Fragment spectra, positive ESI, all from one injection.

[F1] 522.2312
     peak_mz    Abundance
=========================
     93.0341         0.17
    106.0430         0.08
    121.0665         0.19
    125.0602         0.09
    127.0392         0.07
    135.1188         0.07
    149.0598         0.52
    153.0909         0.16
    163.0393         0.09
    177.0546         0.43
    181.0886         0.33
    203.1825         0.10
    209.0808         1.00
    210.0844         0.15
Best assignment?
The ion is C26H36NO10+. Elutes at 187 s.
Peaks:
- m/z 93.0341 C6H5O+
- m/z 125.0602 C7H9O2+
- m/z 127.0392 C6H7O3+
- m/z 149.0598 C9H9O2+
- m/z 153.0909 C9H13O2+
- m/z 163.0393 C9H7O3+
- m/z 177.0546 C10H9O3+
- m/z 181.0886 C13H11N+•
- m/z 209.0808 C11H13O4+

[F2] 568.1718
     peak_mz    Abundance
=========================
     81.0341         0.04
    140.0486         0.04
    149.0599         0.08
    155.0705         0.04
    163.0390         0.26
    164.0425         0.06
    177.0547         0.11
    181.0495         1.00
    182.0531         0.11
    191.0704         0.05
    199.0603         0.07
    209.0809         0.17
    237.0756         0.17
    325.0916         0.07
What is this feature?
Unassigned. Elutes at 173 s.

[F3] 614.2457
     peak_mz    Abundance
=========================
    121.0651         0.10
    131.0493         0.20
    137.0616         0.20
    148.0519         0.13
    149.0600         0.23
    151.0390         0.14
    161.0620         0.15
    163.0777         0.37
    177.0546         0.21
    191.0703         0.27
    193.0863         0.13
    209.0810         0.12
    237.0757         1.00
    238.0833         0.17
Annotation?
Ion C28H40NO14+, likely [M+NH4]+ of C28H36O14; structure open. Elutes at 182 s.
Peaks:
- m/z 121.0651 C8H9O+
- m/z 131.0493 C9H7O+
- m/z 148.0519 C9H8O2+•
- m/z 149.0600 C9H9O2+
- m/z 151.0390 C8H7O3+
- m/z 177.0546 C10H9O3+
- m/z 191.0703 C11H11O3+
- m/z 193.0863 C11H13O3+
- m/z 209.0810 C11H13O4+
- m/z 237.0757 C12H13O5+
- m/z 238.0833 C12H14O5+•

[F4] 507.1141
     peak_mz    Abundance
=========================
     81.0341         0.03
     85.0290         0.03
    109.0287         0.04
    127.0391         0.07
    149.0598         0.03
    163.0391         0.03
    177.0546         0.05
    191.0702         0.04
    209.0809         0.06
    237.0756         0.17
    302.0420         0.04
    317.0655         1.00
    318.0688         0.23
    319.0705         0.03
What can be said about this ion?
Ion C23H23O13+, likely [M+H]+ of C23H22O13; structure open. Class: Flavonoids. Elutes at 183 s.
Peaks:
- m/z 127.0391 C6H7O3+
- m/z 177.0546 C10H9O3+
- m/z 191.0702 C11H11O3+
- m/z 209.0809 C11H13O4+
- m/z 237.0756 C12H13O5+
- m/z 317.0655 C16H13O7+ (loss of C7H10O6)

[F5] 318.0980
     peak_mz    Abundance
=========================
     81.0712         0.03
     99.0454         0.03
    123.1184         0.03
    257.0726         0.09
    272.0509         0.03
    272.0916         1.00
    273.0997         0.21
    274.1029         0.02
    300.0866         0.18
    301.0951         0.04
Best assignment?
Ion C16H16NO6+, likely [M+H]+ of C16H15NO6; structure open. Elutes at 195 s.
Peaks:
- m/z 272.0916 C15H14NO4+ (loss of CH2O2)
- m/z 273.0997 C15H15NO4+•
- m/z 300.0866 C16H14NO5+ (loss of H2O)

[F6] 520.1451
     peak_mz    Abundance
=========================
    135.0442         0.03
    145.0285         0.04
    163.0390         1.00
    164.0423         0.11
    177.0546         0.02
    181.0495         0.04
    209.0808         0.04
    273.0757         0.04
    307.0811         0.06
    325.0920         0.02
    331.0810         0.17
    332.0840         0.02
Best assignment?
Ion formula probably C24H26NO12+. Elutes at 178 s.
Peaks:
- m/z 145.0285 C9H5O2+
- m/z 163.0390 C9H7O3+
- m/z 273.0757 C15H13O5+
- m/z 307.0811 C15H15O7+
- m/z 331.0810 C17H15O7+ (loss of C7H11NO5)

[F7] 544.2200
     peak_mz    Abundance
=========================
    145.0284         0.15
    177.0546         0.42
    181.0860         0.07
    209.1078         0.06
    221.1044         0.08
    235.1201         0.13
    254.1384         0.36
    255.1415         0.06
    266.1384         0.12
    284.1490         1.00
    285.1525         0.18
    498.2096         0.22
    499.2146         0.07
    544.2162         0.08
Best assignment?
Unknown. Elutes at 200 s.

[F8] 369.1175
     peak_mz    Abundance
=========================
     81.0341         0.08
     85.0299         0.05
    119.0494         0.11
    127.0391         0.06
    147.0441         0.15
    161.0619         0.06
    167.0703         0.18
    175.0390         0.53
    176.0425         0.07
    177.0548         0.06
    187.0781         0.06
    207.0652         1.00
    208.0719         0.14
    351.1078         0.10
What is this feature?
The ion is C17H21O9+. Class: Cinnamic acids and derivatives. Elutes at 173 s.
Peaks:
- m/z 81.0341 C5H5O+
- m/z 119.0494 C8H7O+
- m/z 127.0391 C6H7O3+
- m/z 147.0441 C9H7O2+
- m/z 167.0703 C9H11O3+
- m/z 175.0390 C10H7O3+ (loss of C7H14O6)
- m/z 177.0548 C10H9O3+ (loss of C7H12O6)
- m/z 207.0652 C11H11O4+ (loss of C6H10O5)
- m/z 351.1078 C17H19O8+ (loss of H2O)

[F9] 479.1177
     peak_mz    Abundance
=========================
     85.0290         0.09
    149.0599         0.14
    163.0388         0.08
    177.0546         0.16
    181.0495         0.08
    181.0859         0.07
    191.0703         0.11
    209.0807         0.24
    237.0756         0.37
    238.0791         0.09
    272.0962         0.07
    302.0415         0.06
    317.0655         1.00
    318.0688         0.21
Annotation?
The ion is C22H23O12+. Class: Flavonoids. Elutes at 172 s.
Peaks:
- m/z 85.0290 C4H5O2+
- m/z 149.0599 C9H9O2+
- m/z 163.0388 C9H7O3+
- m/z 177.0546 C10H9O3+
- m/z 181.0495 C9H9O4+
- m/z 181.0859 C10H13O3+
- m/z 191.0703 C11H11O3+
- m/z 209.0807 C11H13O4+
- m/z 237.0756 C12H13O5+
- m/z 317.0655 C16H13O7+ (loss of C6H10O5)

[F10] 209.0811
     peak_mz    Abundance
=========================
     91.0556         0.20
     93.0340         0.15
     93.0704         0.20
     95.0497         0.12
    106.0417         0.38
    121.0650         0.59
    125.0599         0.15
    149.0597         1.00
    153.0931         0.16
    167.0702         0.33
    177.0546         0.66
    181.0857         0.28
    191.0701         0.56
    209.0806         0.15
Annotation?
The ion is C11H13O4+. Elutes at 185 s.
Peaks:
- m/z 93.0340 C6H5O+ (loss of C5H8O3)
- m/z 93.0704 C7H9+ (loss of C4H4O4)
- m/z 95.0497 C6H7O+ (loss of C5H6O3)
- m/z 106.0417 C7H6O+•
- m/z 121.0650 C8H9O+ (loss of C3H4O3)
- m/z 125.0599 C7H9O2+ (loss of C4H4O2)
- m/z 149.0597 C9H9O2+ (loss of C2H4O2)
- m/z 167.0702 C9H11O3+ (loss of C2H2O)
- m/z 177.0546 C10H9O3+ (loss of CH4O)
- m/z 181.0857 C10H13O3+ (loss of CO)
- m/z 191.0701 C11H11O3+ (loss of H2O)
- m/z 209.0806 C11H13O4+ (precursor)

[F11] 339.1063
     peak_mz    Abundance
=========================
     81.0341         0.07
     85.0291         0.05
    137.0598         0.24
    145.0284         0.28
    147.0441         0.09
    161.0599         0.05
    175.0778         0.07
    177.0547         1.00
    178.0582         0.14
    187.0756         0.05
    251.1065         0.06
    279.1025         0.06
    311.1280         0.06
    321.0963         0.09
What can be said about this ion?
The ion is C16H19O8+. Elutes at 164 s.
Peaks:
- m/z 81.0341 C5H5O+
- m/z 85.0291 C4H5O2+
- m/z 137.0598 C8H9O2+
- m/z 145.0284 C9H5O2+ (loss of C7H14O6)
- m/z 147.0441 C9H7O2+ (loss of C7H12O6)
- m/z 161.0599 C10H9O2+ (loss of C6H10O6)
- m/z 177.0547 C10H9O3+ (loss of C6H10O5)
- m/z 187.0756 C12H11O2+ (loss of C4H8O6)

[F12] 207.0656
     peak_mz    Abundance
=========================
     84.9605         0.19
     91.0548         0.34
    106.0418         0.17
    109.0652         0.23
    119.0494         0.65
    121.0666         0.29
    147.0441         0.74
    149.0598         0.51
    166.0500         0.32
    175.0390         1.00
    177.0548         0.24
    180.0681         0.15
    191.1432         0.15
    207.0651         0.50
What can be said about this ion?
The ion is C11H11O4+. Elutes at 198 s.
Peaks:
- m/z 91.0548 C7H7+ (loss of C4H4O4)
- m/z 106.0418 C7H6O+•
- m/z 109.0652 C7H9O+ (loss of C4H2O3)
- m/z 119.0494 C8H7O+ (loss of C3H4O3)
- m/z 147.0441 C9H7O2+ (loss of C2H4O2)
- m/z 149.0598 C9H9O2+ (loss of C2H2O2)
- m/z 175.0390 C10H7O3+ (loss of CH4O)
- m/z 177.0548 C10H9O3+ (loss of CH2O)
- m/z 207.0651 C11H11O4+ (precursor)

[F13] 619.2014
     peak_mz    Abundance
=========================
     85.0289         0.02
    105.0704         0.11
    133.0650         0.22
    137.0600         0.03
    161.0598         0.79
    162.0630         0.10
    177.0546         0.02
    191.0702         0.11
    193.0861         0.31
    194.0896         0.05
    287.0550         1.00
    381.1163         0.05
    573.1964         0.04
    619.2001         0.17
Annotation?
Ion C28H36NaO14+, likely [M+Na]+ of C28H36O14; structure open. Another ion of the same compound would help confirm this. Elutes at 182 s.
Peaks:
- m/z 105.0704 C8H9+
- m/z 133.0650 C9H9O+
- m/z 161.0598 C10H9O2+
- m/z 191.0702 C11H11O3+
- m/z 193.0861 C11H13O3+
- m/z 287.0550 C15H11O6+
- m/z 381.1163 C16H22NaO9+
- m/z 619.2001 C28H36NaO14+ (precursor)

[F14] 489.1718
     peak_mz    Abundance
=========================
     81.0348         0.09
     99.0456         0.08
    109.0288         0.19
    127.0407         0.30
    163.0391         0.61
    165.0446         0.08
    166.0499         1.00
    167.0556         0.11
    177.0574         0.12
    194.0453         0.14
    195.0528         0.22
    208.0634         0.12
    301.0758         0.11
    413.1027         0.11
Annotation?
Ion C20H29N2O12+, likely [M+NH4]+ of C20H25NO12; structure open. Elutes at 189 s.
Peaks:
- m/z 109.0288 C6H5O2+
- m/z 163.0391 C9H7O3+
- m/z 166.0499 C8H8NO3+
- m/z 177.0574 C13H7N+•
- m/z 194.0453 C9H8NO4+
- m/z 195.0528 C9H9NO4+•
- m/z 208.0634 C13H8N2O+•

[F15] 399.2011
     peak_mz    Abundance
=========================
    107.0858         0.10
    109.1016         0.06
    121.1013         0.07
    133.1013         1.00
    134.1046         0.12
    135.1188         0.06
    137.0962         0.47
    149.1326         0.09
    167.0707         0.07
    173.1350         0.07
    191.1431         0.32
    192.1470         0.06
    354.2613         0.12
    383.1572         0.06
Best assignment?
Ion C20H31O8+, likely [M+H]+ of C20H30O8; structure open. Elutes at 190 s.
Peaks:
- m/z 107.0858 C8H11+
- m/z 109.1016 C8H13+
- m/z 121.1013 C9H13+
- m/z 133.1013 C10H13+
- m/z 137.0962 C9H13O+
- m/z 149.1326 C11H17+
- m/z 167.0707 C9H11O3+
- m/z 191.1431 C13H19O+

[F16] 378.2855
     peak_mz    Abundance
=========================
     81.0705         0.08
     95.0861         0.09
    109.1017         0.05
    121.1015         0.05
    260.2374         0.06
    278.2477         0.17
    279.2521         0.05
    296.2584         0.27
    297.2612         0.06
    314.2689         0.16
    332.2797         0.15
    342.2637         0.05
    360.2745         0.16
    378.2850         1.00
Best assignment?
C19H40NO6+ fits the precursor and fragments; [M+H]+ of C19H39NO6. Structure not assigned. Elutes at 193 s.
Peaks:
- m/z 81.0705 C6H9+
- m/z 95.0861 C7H11+
- m/z 109.1017 C8H13+
- m/z 121.1015 C9H13+
- m/z 260.2374 C18H30N+ (loss of CH10O6)
- m/z 278.2477 C18H32NO+ (loss of CH8O5)
- m/z 296.2584 C18H34NO2+ (loss of CH6O4)
- m/z 314.2689 C18H36NO3+ (loss of CH2O2 + H2O)
- m/z 332.2797 C18H38NO4+ (loss of CH2O2)
- m/z 342.2637 C19H36NO4+ (loss of 2 H2O)
- m/z 360.2745 C19H38NO5+ (loss of H2O)
- m/z 378.2850 C19H40NO6+ (precursor)

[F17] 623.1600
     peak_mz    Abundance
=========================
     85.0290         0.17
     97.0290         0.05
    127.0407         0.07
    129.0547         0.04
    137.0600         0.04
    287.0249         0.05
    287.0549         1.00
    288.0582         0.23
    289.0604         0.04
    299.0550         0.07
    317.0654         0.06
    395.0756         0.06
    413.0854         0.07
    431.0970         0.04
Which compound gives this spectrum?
Ion C28H31O16+, likely [M+H]+ of C28H30O16; structure open. Elutes at 179 s.
Peaks:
- m/z 85.0290 C4H5O2+
- m/z 97.0290 C5H5O2+
- m/z 129.0547 C6H9O3+
- m/z 287.0249 C7H11O12+
- m/z 287.0549 C15H11O6+
- m/z 299.0550 C16H11O6+
- m/z 317.0654 C16H13O7+

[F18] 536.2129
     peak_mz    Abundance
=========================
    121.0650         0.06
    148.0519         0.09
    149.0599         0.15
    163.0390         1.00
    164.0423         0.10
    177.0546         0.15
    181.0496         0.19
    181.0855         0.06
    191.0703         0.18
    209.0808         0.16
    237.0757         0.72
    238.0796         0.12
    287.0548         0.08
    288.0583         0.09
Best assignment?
Unassigned. Elutes at 178 s.

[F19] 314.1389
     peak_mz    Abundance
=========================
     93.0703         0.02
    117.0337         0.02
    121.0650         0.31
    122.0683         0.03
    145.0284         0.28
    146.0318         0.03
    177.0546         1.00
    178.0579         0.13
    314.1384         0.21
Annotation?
Putatively feruloyltyramine (C18H19NO4, [M+H]+): COc1cc(C=CC(O)=NCCc2ccc(O)cc2)ccc1O. Class: Benzenoids / Phenols. Elutes at 187 s.
Peaks:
- m/z 93.0703 C7H9+
- m/z 117.0337 C8H5O+ (loss of C10H15NO3)
- m/z 121.0650 C8H9O+ (*CCc1ccc(O)cc1)
- m/z 145.0284 C9H5O2+ (loss of C9H15NO2)
- m/z 177.0546 C10H9O3+ (loss of C8H11NO)
- m/z 314.1384 C18H20NO4+ (precursor)

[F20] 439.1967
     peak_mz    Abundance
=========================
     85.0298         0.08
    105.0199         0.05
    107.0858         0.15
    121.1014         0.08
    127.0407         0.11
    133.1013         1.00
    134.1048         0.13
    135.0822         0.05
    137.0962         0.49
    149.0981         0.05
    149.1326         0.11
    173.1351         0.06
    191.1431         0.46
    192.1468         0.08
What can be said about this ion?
The ion is C22H31O9+. Elutes at 179 s.
Peaks:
- m/z 107.0858 C8H11+
- m/z 121.1014 C9H13+
- m/z 133.1013 C10H13+
- m/z 137.0962 C9H13O+
- m/z 149.1326 C11H17+
- m/z 191.1431 C13H19O+

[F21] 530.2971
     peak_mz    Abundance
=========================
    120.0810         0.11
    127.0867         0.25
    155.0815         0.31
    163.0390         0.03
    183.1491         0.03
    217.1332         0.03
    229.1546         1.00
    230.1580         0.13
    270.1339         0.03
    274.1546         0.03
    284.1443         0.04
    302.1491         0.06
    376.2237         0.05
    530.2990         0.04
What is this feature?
Ion C27H40N5O6+, likely [M+H]+ of C27H39N5O6; structure open. Class: Polypeptides. Elutes at 171 s.
Peaks:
- m/z 120.0810 C8H10N+
- m/z 127.0867 C6H11N2O+
- m/z 155.0815 C7H11N2O2+
- m/z 229.1546 C11H21N2O3+
- m/z 376.2237 C20H30N3O4+ (loss of C7H10N2O2)
- m/z 530.2990 C27H40N5O6+ (precursor)
Ranked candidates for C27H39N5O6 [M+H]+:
- CCC(C)C(NC(=O)C1CCCN1C(=O)C(Cc1ccccc1)NC(=O)C1CCCN1C(=O)CN)C(=O)O 49%
- CC(C)CC(NC(=O)C1CCCN1C(=O)C(Cc1ccccc1)NC(=O)C1CCCN1C(=O)CN)C(=O)O 21%
- something else 30%

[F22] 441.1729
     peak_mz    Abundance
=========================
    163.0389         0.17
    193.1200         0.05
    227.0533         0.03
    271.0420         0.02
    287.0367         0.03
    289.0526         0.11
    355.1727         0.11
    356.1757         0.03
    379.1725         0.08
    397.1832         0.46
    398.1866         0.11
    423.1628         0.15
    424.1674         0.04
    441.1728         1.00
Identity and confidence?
Ion C19H30NaO10+, likely [M+Na]+ of C19H30O10; structure open. Elutes at 164 s.
Peaks:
- m/z 163.0389 C9H7O3+
- m/z 193.1200 C10H18NaO2+
- m/z 227.0533 C8H12NaO6+
- m/z 355.1727 C16H28NaO7+ (loss of C3H2O3)
- m/z 379.1725 C18H28NaO7+ (loss of CH2O3)
- m/z 397.1832 C18H30NaO8+ (loss of CO2)
- m/z 423.1628 C19H28NaO9+ (loss of H2O)
- m/z 441.1728 C19H30NaO10+ (precursor)
Ranked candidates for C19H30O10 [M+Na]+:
- CC(C)C1=CC(OC2OC(COC(=O)CC(=O)O)C(O)C(O)C2O)C(C)(O)CC1 12%
- C=CC(C)(O)CCC=C(C)COC1OC(COC(=O)CC(=O)O)C(O)C(O)C1O (in silico) 8%
- something else 80%

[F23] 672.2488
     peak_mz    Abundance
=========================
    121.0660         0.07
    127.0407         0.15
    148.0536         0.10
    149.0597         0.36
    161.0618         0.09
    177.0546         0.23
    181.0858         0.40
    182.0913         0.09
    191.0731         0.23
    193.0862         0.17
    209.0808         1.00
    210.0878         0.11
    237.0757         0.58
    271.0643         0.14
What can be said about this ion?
The ion is C30H42NO16+. Elutes at 200 s.
Peaks:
- m/z 121.0660 C8H9O+
- m/z 149.0597 C9H9O2+
- m/z 177.0546 C10H9O3+
- m/z 181.0858 C10H13O3+
- m/z 191.0731 C14H9N+•
- m/z 193.0862 C11H13O3+
- m/z 209.0808 C11H13O4+
- m/z 237.0757 C12H13O5+

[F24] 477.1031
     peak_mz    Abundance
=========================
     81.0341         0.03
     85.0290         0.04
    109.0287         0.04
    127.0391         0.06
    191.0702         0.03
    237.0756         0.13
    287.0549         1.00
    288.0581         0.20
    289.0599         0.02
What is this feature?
Ion C22H21O12+, likely [M+H]+ of C22H20O12; structure open. Class: Flavonoids. Elutes at 178 s.
Peaks:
- m/z 127.0391 C6H7O3+
- m/z 237.0756 C12H13O5+
- m/z 287.0549 C15H11O6+ (loss of C7H10O6)

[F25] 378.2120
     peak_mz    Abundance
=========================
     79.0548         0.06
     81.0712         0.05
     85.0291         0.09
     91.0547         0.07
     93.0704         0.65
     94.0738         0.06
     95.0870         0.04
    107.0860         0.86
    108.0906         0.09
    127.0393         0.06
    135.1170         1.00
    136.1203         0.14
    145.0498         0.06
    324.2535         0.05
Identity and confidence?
Ion C17H32NO8+, likely [M+NH4]+ of C17H28O8; structure open. Elutes at 176 s.
Peaks:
- m/z 79.0548 C6H7+
- m/z 85.0291 C4H5O2+
- m/z 91.0547 C7H7+
- m/z 93.0704 C7H9+
- m/z 107.0860 C8H11+
- m/z 127.0393 C6H7O3+
- m/z 135.1170 C10H15+
- m/z 145.0498 C6H9O4+

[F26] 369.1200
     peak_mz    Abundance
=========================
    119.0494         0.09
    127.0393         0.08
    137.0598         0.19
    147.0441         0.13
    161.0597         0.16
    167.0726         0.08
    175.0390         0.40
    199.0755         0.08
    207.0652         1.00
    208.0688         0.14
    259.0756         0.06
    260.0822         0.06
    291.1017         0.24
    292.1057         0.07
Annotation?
Not annotated. Elutes at 185 s.

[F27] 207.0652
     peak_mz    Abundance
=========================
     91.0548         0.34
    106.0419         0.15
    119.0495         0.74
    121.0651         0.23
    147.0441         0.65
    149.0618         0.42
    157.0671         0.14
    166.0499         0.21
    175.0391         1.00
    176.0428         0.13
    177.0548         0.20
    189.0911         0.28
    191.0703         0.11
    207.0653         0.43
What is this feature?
The ion is C11H11O4+. Elutes at 175 s.
Peaks:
- m/z 91.0548 C7H7+ (loss of C4H4O4)
- m/z 106.0419 C7H6O+•
- m/z 119.0495 C8H7O+ (loss of C3H4O3)
- m/z 121.0651 C8H9O+ (loss of C3H2O3)
- m/z 147.0441 C9H7O2+ (loss of C2H4O2)
- m/z 175.0391 C10H7O3+ (loss of CH4O)
- m/z 177.0548 C10H9O3+ (loss of CH2O)
- m/z 207.0653 C11H11O4+ (precursor)

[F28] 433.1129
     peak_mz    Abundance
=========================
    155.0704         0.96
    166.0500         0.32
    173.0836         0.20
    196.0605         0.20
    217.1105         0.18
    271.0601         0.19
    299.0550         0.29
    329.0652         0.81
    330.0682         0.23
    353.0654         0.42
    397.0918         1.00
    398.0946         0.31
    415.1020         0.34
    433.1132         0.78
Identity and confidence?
The ion is C21H21O10+. Class: Flavonoids. Elutes at 182 s.
Peaks:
- m/z 155.0704 C8H11O3+
- m/z 271.0601 C15H11O5+ (loss of C6H10O5)
- m/z 299.0550 C16H11O6+ (loss of C5H10O4)
- m/z 329.0652 C17H13O7+ (loss of C4H8O3)
- m/z 353.0654 C19H13O7+ (loss of C2H8O3)
- m/z 397.0918 C21H17O8+ (loss of 2 H2O)
- m/z 415.1020 C21H19O9+ (loss of H2O)
- m/z 433.1132 C21H21O10+ (precursor)

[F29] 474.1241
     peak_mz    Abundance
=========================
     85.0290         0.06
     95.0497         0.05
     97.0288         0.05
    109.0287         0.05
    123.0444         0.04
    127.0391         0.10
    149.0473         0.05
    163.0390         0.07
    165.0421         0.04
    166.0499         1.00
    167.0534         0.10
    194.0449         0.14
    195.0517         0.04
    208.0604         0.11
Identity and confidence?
The ion is C19H24NO13+. Class: Organooxygen compounds. Elutes at 163 s.
Peaks:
- m/z 85.0290 C4H5O2+
- m/z 95.0497 C6H7O+
- m/z 97.0288 C5H5O2+
- m/z 109.0287 C6H5O2+
- m/z 123.0444 C7H7O2+
- m/z 127.0391 C6H7O3+
- m/z 163.0390 C9H7O3+
- m/z 166.0499 C8H8NO3+
- m/z 194.0449 C9H8NO4+
- m/z 208.0604 C10H10NO4+

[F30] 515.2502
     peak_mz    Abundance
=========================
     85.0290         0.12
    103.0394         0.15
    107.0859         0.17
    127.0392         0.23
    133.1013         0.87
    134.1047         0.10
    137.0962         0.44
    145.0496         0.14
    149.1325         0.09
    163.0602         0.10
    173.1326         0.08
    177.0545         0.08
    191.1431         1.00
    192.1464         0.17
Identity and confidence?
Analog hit: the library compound | CC1=C(C=CC(C)OC2OC(CO)C(O)C(O)C2OC2OCC(O)(CO)C2O)C(C)(C)CC(=O)C1 | [M+H]+ | delta +12.0000 | +C. So [M+H]+ of C25H38O11. The scaffold is a hypothesis. Elutes at 182 s.
Peaks:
- m/z 85.0290 C4H5O2+
- m/z 107.0859 C8H11+
- m/z 133.1013 C10H13+
- m/z 137.0962 C9H13O+
- m/z 145.0496 C6H9O4+
- m/z 149.1325 C11H17+
- m/z 173.1326 C13H17+
- m/z 191.1431 C13H19O+

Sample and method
Source: Zea mays
Mass spectrometer: Q-Exactive
Sample: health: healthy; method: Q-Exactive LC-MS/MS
Title: 3D-Maize I
